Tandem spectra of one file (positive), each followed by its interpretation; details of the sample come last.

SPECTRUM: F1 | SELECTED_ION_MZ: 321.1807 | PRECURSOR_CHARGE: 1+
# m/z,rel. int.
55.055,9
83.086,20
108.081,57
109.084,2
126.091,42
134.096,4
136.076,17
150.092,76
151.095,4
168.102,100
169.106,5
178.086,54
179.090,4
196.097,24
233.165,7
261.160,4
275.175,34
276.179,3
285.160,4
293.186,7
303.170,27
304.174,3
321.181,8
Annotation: Ion C17H25N2O4+, likely [M+H]+ of C17H24N2O4; structure open. (p = 0.92). It comes off at 3.7 min.
Assigned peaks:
- 321.181 = C17H25N2O4+ (precursor)
- 303.170 = C17H23N2O3+ (loss of H2O)
- 293.186 = C16H25N2O3+ (loss of CO)
- 275.175 = C16H23N2O2+ (loss of CH2O2)
- 261.160 = C15H21N2O2+ (loss of C2H4O2)
- 233.165 = C14H21N2O+ (loss of C3H4O3)
- 196.097 = C10H14NO3+
- 178.086 = C10H12NO2+
- 168.102 = C9H14NO2+
- 150.092 = C9H12NO+
- 136.076 = C8H10NO+
- 134.096 = C9H12N+
- 126.091 = C7H12NO+
- 108.081 = C7H10N+
- 83.086 = C6H11+
- 55.055 = C4H7+

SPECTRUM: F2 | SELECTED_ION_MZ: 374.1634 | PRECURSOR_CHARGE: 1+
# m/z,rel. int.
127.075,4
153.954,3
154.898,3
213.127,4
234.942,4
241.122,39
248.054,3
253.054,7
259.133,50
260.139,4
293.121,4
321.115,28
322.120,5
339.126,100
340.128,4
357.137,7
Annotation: Ion C17H28NO6S+, likely [M+NH4]+ of C17H24O6S; structure open. (p = 0.97). It comes off at 3.5 min.
Assigned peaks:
- 357.137 = C17H25O6S+ (loss of NH3)
- 339.126 = C17H23O5S+ (loss of H2O + NH3)
- 321.115 = C17H21O4S+ (loss of 2 H2O + NH3)
- 293.121 = C16H21O3S+ (loss of CH7NO3)
- 259.133 = C16H19O3+
- 241.122 = C16H17O2+

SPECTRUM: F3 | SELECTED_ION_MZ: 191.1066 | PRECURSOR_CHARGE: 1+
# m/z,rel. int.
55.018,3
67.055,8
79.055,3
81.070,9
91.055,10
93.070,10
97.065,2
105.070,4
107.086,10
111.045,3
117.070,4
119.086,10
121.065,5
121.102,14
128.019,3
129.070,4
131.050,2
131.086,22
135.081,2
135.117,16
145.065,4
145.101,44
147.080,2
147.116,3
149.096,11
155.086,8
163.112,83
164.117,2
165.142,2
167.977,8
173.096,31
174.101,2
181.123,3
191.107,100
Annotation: Ion formula C12H15O2+; adduct and structure open. (p = 1.00). It comes off at 3.5 min.
Assigned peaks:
- 191.107 = C12H15O2+ (precursor)
- 173.096 = C12H13O+ (loss of H2O)
- 163.112 = C11H15O+ (loss of CO)
- 155.086 = C12H11+ (loss of 2 H2O)
- 149.096 = C10H13O+ (loss of C2H2O)
- 145.101 = C11H13+ (loss of CH2O2)
- 145.065 = C10H9O+ (loss of C2H6O)
- 135.117 = C10H15+ (loss of C2O2)
- 131.086 = C10H11+ (loss of C2H4O2)
- 129.070 = C10H9+ (loss of C2H6O2)
- 121.102 = C9H13+ (loss of C3H2O2)
- 121.065 = C8H9O+ (loss of C4H6O)
- 119.086 = C9H11+ (loss of C3H4O2)
- 117.070 = C9H9+ (loss of C3H6O2)
- 111.045 = C6H7O2+ (loss of C6H8)
- 107.086 = C8H11+ (loss of C4H4O2)
- 105.070 = C8H9+ (loss of C4H6O2)
- 93.070 = C7H9+ (loss of C5H6O2)
- 91.055 = C7H7+
- 81.070 = C6H9+
- 67.055 = C5H7+

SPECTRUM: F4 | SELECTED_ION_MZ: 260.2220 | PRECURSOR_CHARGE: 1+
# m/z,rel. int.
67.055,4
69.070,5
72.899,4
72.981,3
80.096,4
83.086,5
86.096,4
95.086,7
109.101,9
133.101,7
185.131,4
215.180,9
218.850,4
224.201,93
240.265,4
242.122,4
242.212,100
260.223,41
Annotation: Ion C14H30NO3+, likely [M+H]+ of C14H29NO3; structure open. Class: Fatty Acyls. (p = 0.96). It comes off at 3.5 min.
Assigned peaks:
- 260.223 = C14H30NO3+ (precursor)
- 242.212 = C14H28NO2+ (loss of H2O)
- 224.201 = C14H26NO+ (loss of 2 H2O)
- 133.101 = C10H13+
- 109.101 = C8H13+
- 95.086 = C7H11+
- 83.086 = C6H11+
- 69.070 = C5H9+

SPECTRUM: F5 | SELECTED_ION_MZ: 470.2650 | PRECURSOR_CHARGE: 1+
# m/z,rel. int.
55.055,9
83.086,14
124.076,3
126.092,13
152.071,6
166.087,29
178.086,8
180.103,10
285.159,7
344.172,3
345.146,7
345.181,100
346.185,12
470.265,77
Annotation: Ion formula C26H36N3O5+; adduct and structure open. May be an in-source fragment. (p = 0.90). It comes off at 3.6 min.
Assigned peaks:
- 470.265 = C26H36N3O5+ (precursor)
- 345.181 = C19H25N2O4+
- 345.146 = C18H21N2O5+
- 285.159 = C17H21N2O2+
- 180.103 = C10H14NO2+
- 178.086 = C10H12NO2+
- 166.087 = C9H12NO2+
- 152.071 = C8H10NO2+
- 126.092 = C7H12NO+
- 83.086 = C6H11+
- 55.055 = C4H7+

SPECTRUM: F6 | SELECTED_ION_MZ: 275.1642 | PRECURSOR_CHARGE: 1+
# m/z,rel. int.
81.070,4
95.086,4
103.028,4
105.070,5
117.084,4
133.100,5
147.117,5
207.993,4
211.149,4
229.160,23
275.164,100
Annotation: Ion formula C17H23O3+; adduct and structure open. (p = 1.00). It comes off at 3.4 min.
Assigned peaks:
- 275.164 = C17H23O3+ (precursor)
- 229.160 = C16H21O+ (loss of CH2O2)
- 211.149 = C16H19+ (loss of CH2O2 + H2O)
- 147.117 = C11H15+
- 133.100 = C10H13+
- 105.070 = C8H9+
- 95.086 = C7H11+
- 81.070 = C6H9+

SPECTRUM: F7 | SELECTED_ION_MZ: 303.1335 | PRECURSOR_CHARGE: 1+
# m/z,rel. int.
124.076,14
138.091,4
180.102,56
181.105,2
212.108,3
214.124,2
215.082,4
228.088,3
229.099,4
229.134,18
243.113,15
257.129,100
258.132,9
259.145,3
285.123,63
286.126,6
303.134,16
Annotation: Ion formula C16H19N2O4+; adduct and structure open. (p = 0.99). It comes off at 3.6 min.
Assigned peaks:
- 303.134 = C16H19N2O4+ (precursor)
- 285.123 = C16H17N2O3+ (loss of H2O)
- 257.129 = C15H17N2O2+ (loss of CH2O2)
- 243.113 = C14H15N2O2+ (loss of C2H4O2)
- 229.134 = C14H17N2O+ (loss of C2H2O3)
- 215.082 = C12H11N2O2+ (loss of C4H8O2)
- 180.102 = C10H14NO2+
- 124.076 = C7H10NO+

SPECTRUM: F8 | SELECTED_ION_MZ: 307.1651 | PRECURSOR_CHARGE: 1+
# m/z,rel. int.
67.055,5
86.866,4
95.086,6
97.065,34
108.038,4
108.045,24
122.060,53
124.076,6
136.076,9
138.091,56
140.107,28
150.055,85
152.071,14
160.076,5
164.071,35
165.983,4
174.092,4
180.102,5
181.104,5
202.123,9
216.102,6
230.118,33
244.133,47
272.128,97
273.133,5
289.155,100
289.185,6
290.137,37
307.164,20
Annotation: Ion formula C16H23N2O4+; adduct and structure open. (p = 0.98). It comes off at 3.5 min.
Assigned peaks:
- 307.164 = C16H23N2O4+ (precursor)
- 289.155 = C16H21N2O3+ (loss of H2O)
- 272.128 = C16H18NO3+ (loss of H2O + NH3)
- 244.133 = C15H18NO2+ (loss of CH5NO2)
- 230.118 = C14H16NO2+ (loss of C2H7NO2)
- 216.102 = C13H14NO2+ (loss of C3H9NO2)
- 202.123 = C13H16NO+
- 180.102 = C10H14NO2+
- 174.092 = C11H12NO+
- 164.071 = C9H10NO2+
- 160.076 = C10H10NO+
- 152.071 = C8H10NO2+
- 150.055 = C8H8NO2+
- 140.107 = C8H14NO+
- 138.091 = C8H12NO+
- 136.076 = C8H10NO+
- 124.076 = C7H10NO+
- 122.060 = C7H8NO+
- 108.045 = C6H6NO+
- 97.065 = C6H9O+
- 95.086 = C7H11+
- 67.055 = C5H7+

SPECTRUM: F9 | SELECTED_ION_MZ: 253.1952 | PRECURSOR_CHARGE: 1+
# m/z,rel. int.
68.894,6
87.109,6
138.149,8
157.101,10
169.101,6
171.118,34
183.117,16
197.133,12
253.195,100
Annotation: Ion formula probably C19H25+. (p = 0.84). It comes off at 3.7 min.
Assigned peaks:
- 253.195 = C19H25+ (precursor)
- 197.133 = C15H17+ (loss of C4H8)
- 183.117 = C14H15+ (loss of C5H10)
- 171.118 = C13H15+ (loss of C6H10)
- 169.101 = C13H13+ (loss of C6H12)
- 157.101 = C12H13+ (loss of C7H12)

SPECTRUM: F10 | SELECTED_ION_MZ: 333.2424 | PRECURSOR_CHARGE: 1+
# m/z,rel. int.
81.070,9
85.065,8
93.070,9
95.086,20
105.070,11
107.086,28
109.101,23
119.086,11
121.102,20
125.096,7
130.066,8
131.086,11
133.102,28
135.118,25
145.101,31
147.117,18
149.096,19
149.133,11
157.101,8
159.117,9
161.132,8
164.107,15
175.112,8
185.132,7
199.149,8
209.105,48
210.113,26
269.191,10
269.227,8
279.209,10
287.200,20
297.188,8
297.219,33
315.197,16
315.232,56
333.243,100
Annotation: Ion formula C21H33O3+; adduct and structure open. (p = 1.00). It comes off at 3.5 min.
Possible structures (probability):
- Alfaxalone, CC(=O)C1CCC2C3CCC4CC(O)CCC4(C)C3C(=O)CC12C as [M+H]+ (0.48)
- Tetrahydrocorticosterone, CC12CC(O)C3C(CCC4CC(O)CCC43C)C1CCC2C(=O)CO as [M+H-H2O]+ (0.12)
- Pregnanetriolone, CC(O)C1(O)CCC2C3CCC4CC(O)CCC4(C)C3C(=O)CC21C as [M+H-H2O]+ (0.07)
- 5beta-dihydrodeoxycorticosterone, CC12CCC(=O)CC1CCC1C2CCC2(C)C(C(=O)CO)CCC12 as [M+H]+ (0.07)
- CCC1C(=O)CC2C3CCC4C(O)C(O)C(O)CC4(C)C3CCC12C as [M+H-H2O]+ (0.04)
- none of these (0.22)
Assigned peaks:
- 333.243 = C21H33O3+ (precursor)
- 315.232 = C21H31O2+ (loss of H2O)
- 287.200 = C19H27O2+ (loss of C2H6O)
- 269.227 = C20H29+ (loss of CH2O2 + H2O)
- 269.191 = C19H25O+ (loss of C2H8O2)
- 199.149 = C15H19+
- 185.132 = C14H17+
- 175.112 = C12H15O+
- 161.132 = C12H17+
- 159.117 = C12H15+
- 157.101 = C12H13+
- 149.133 = C11H17+
- 149.096 = C10H13O+
- 147.117 = C11H15+
- 145.101 = C11H13+
- 135.118 = C10H15+
- 133.102 = C10H13+
- 131.086 = C10H11+
- 125.096 = C8H13O+
- 121.102 = C9H13+
- 119.086 = C9H11+
- 109.101 = C8H13+
- 107.086 = C8H11+
- 105.070 = C8H9+
- 95.086 = C7H11+
- 93.070 = C7H9+
- 85.065 = C5H9O+
- 81.070 = C6H9+

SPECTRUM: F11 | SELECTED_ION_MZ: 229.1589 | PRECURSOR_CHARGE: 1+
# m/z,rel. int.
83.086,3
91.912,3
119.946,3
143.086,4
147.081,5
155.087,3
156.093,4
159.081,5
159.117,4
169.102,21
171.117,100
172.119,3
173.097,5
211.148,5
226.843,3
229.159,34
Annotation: Ion formula C16H21O+; adduct and structure open. (p = 1.00). It comes off at 3.6 min.
Assigned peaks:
- 229.159 = C16H21O+ (precursor)
- 211.148 = C16H19+ (loss of H2O)
- 173.097 = C12H13O+ (loss of C4H8)
- 171.117 = C13H15+ (loss of C3H6O)
- 169.102 = C13H13+ (loss of C3H8O)
- 159.081 = C11H11O+ (loss of C5H10)
- 147.081 = C10H11O+ (loss of C6H10)
- 143.086 = C11H11+ (loss of C5H10O)

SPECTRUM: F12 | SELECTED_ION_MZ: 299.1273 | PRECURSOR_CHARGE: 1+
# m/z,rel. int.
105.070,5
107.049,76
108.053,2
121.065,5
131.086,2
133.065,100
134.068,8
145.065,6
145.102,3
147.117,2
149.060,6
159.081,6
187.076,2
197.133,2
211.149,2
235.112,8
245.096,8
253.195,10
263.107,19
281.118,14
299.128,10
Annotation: Level 2: Enterolactone | C18H18O4 | [M+H]+ | O=C1OCC(Cc2cccc(O)c2)C1Cc1cccc(O)c1. It comes off at 3.6 min.
Assigned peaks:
- 299.128 = C18H19O4+ (precursor)
- 281.118 = C18H17O3+ (loss of H2O)
- 263.107 = C18H15O2+ (loss of 2 H2O)
- 245.096 = C18H13O+ (loss of 3 H2O)
- 235.112 = C17H15O+ (loss of CH2O2 + H2O)
- 187.076 = C12H11O2+
- 159.081 = C11H11O+
- 149.060 = C9H9O2+
- 145.065 = C10H9O+
- 133.065 = C9H9O+
- 121.065 = C8H9O+
- 107.049 = C7H7O+ from *Cc1cccc(O)c1
- 105.070 = C8H9+

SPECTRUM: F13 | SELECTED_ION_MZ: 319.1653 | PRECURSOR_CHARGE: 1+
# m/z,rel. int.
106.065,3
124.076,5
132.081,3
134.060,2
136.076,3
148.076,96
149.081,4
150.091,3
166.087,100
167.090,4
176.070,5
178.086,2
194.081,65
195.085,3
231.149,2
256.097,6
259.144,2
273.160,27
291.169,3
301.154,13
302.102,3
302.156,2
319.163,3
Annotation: Ion C17H23N2O4+, likely [M+H]+ of C17H22N2O4; structure open. (p = 0.96). It comes off at 3.6 min.
Assigned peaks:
- 319.163 = C17H23N2O4+ (precursor)
- 301.154 = C17H21N2O3+ (loss of H2O)
- 273.160 = C16H21N2O2+ (loss of CH2O2)
- 256.097 = C15H14NO3+ (loss of C2H9NO)
- 194.081 = C10H12NO3+
- 176.070 = C10H10NO2+
- 166.087 = C9H12NO2+
- 148.076 = C9H10NO+
- 124.076 = C7H10NO+

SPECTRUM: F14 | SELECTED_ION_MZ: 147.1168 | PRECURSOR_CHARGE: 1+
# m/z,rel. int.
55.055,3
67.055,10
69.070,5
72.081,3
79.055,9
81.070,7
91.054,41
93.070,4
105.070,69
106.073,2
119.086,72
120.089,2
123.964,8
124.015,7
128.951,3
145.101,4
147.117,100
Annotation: Ion formula C11H15+; adduct and structure open. (p = 1.00). It comes off at 3.4 min.
Assigned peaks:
- 147.117 = C11H15+ (precursor)
- 119.086 = C9H11+ (loss of C2H4)
- 105.070 = C8H9+ (loss of C3H6)
- 93.070 = C7H9+ (loss of C4H6)
- 91.054 = C7H7+ (loss of C4H8)
- 81.070 = C6H9+ (loss of C5H6)
- 79.055 = C6H7+ (loss of C5H8)
- 69.070 = C5H9+ (loss of C6H6)
- 67.055 = C5H7+ (loss of C6H8)
- 55.055 = C4H7+ (loss of C7H8)

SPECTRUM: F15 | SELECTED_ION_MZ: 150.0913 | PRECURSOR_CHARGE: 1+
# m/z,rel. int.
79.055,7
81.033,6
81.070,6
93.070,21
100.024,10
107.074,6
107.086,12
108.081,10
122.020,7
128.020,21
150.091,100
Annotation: Ion C9H12NO+, likely [M+H]+ of C9H11NO; structure open. (p = 0.91). It comes off at 3.7 min.
Possible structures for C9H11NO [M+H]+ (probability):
- 4`-Methylacetanilide, CC(=O)Nc1ccc(C)cc1 (0.06)
- 2`-Methylacetanilide, CC(=O)Nc1ccccc1C (0.05)
- none of these (0.89)
Assigned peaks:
- 150.091 = C9H12NO+ (precursor)
- 108.081 = C7H10N+ (loss of C2H2O)
- 107.086 = C8H11+ (loss of HNCO)
- 107.074 = C7H9N+•
- 93.070 = C7H9+ (loss of C2H3NO)
- 81.070 = C6H9+ (loss of C3H3NO)
- 81.033 = C5H5O+ (loss of C4H7N)
- 79.055 = C6H7+ (loss of C3H5NO)

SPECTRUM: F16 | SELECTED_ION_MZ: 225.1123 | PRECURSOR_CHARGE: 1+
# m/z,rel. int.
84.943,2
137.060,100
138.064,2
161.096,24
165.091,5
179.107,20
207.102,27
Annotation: Ion C12H17O4+, likely [M+H]+ of C12H16O4; structure open. (p = 0.97). It comes off at 3.3 min.
Assigned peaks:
- 207.102 = C12H15O3+ (loss of H2O)
- 179.107 = C11H15O2+ (loss of CH2O2)
- 165.091 = C10H13O2+ (loss of C2H4O2)
- 161.096 = C11H13O+ (loss of CH2O2 + H2O)
- 137.060 = C8H9O2+ (loss of C4H8O2)

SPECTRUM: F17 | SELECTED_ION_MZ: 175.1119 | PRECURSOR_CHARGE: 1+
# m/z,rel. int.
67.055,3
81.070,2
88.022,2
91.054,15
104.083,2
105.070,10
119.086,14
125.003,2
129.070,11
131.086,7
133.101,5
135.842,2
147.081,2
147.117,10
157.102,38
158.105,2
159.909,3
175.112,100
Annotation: Ion formula C12H15O+; adduct and structure open. (p = 1.00). It comes off at 3.4 min.
Assigned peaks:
- 175.112 = C12H15O+ (precursor)
- 157.102 = C12H13+ (loss of H2O)
- 147.117 = C11H15+ (loss of CO)
- 147.081 = C10H11O+ (loss of C2H4)
- 133.101 = C10H13+ (loss of C2H2O)
- 131.086 = C10H11+ (loss of C2H4O)
- 129.070 = C10H9+ (loss of C2H6O)
- 119.086 = C9H11+ (loss of C3H4O)
- 105.070 = C8H9+ (loss of C4H6O)
- 91.054 = C7H7+ (loss of C5H8O)
- 81.070 = C6H9+ (loss of C6H6O)
- 67.055 = C5H7+

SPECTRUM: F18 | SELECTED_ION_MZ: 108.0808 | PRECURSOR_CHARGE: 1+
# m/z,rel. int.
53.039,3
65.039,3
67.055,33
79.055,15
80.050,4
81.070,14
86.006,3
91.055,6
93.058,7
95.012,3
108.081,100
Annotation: Ion formula C7H10N+; adduct and structure open. (p = 1.00). It comes off at 3.4 min.
Assigned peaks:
- 108.081 = C7H10N+ (precursor)
- 93.058 = C6H7N+•
- 91.055 = C7H7+ (loss of NH3)
- 81.070 = C6H9+ (loss of HCN)
- 80.050 = C5H6N+ (loss of C2H4)
- 79.055 = C6H7+ (loss of CH3N)
- 67.055 = C5H7+ (loss of C2H3N)
- 65.039 = C5H5+ (loss of C2H5N)
- 53.039 = C4H5+ (loss of C3H5N)

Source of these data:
Organism or sample type: Rattus norvegicus
Acquired on: Q Exactive
Preparation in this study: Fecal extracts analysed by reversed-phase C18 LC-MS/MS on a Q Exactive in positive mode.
Material: feces
Setting: chronic disruption of rhythms
Treatment: control diet
Data set: ONR Primary - Rat - fecal
Repository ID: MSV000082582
